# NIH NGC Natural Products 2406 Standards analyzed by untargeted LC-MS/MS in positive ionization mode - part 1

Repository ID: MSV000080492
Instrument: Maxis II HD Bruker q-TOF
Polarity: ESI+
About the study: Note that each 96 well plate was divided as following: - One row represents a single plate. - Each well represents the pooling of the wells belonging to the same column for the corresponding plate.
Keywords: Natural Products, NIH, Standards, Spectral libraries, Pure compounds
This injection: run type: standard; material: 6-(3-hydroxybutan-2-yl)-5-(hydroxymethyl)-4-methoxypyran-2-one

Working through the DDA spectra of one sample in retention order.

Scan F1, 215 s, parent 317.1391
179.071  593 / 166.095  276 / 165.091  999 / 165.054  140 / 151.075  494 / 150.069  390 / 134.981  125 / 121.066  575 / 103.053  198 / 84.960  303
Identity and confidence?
Ion C18H21O5+, likely [M+H]+ of C18H20O5; structure open. Class: Stilbenes. Estimated probability 0.95.
Peak assignments: 103.053 = C8H7+; 121.066 = C8H9O+; 151.075 = C9H11O2+; 165.054 = C9H9O3+; 165.091 = C10H13O2+; 179.071 = C10H11O3+
Candidates for C18H20O5 [M+H]+, with the chance of each: 6-[2-(3,5-dimethoxyphenyl)ethyl]-4-methoxy-1,3-benzodioxole, COc1cc(CCc2cc(OC)c3c(c2)OCO3)cc(OC)c1 0.27; 6-[2-(3,4-dimethoxyphenyl)ethyl]-4-methoxy-1,3-benzodioxole, COc1ccc(CCc2cc(OC)c3c(c2)OCO3)cc1OC (in silico) 0.13; not listed 0.60

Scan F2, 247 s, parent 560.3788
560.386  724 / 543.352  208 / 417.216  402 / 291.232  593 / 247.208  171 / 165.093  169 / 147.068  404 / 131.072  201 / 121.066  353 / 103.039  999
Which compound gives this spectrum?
Composition C29H54NO9+; not identified further. Estimated probability 0.97.
Peak assignments: 103.039 = C4H7O3+; 121.066 = C8H9O+; 165.093 = C10H13O2+; 247.208 = C17H27O+; 291.232 = C19H31O2+; 417.216 = C20H33O9+; 543.352 = C29H51O9+ (NH3 lost)

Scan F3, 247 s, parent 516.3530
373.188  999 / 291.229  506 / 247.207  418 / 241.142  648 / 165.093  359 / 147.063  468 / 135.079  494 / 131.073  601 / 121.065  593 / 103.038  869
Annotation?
Composition C27H50NO8+; not identified further. Estimated probability 0.99.
Peak assignments: 103.038 = C4H7O3+; 121.065 = C8H9O+; 135.079 = C9H11O+; 147.063 = C6H11O4+; 165.093 = C10H13O2+; 241.142 = C13H21O4+; 247.207 = C17H27O+; 291.229 = C19H31O2+; 373.188 = C18H29O8+

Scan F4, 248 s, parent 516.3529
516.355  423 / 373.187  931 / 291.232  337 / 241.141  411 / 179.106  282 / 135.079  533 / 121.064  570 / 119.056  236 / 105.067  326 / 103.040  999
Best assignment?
Composition C27H50NO8+; not identified further. Estimated probability 0.98.
Peak assignments: 103.040 = C4H7O3+; 121.064 = C8H9O+; 135.079 = C9H11O+; 179.106 = C11H15O2+; 241.141 = C13H21O4+; 291.232 = C19H31O2+; 373.187 = C18H29O8+; 516.355 = C27H50NO8+ precursor

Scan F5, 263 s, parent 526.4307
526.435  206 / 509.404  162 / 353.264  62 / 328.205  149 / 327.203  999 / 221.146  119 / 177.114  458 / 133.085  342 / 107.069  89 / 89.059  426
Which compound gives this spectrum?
Composition C27H60NO8+; not identified further. Class: Organooxygen compounds. Estimated probability 0.99.
Peak assignments: 107.069 = C4H11O3+; 327.203 = C14H31O8+; 509.404 = C27H57O8+ (NH3 lost); 526.435 = C27H60NO8+ precursor
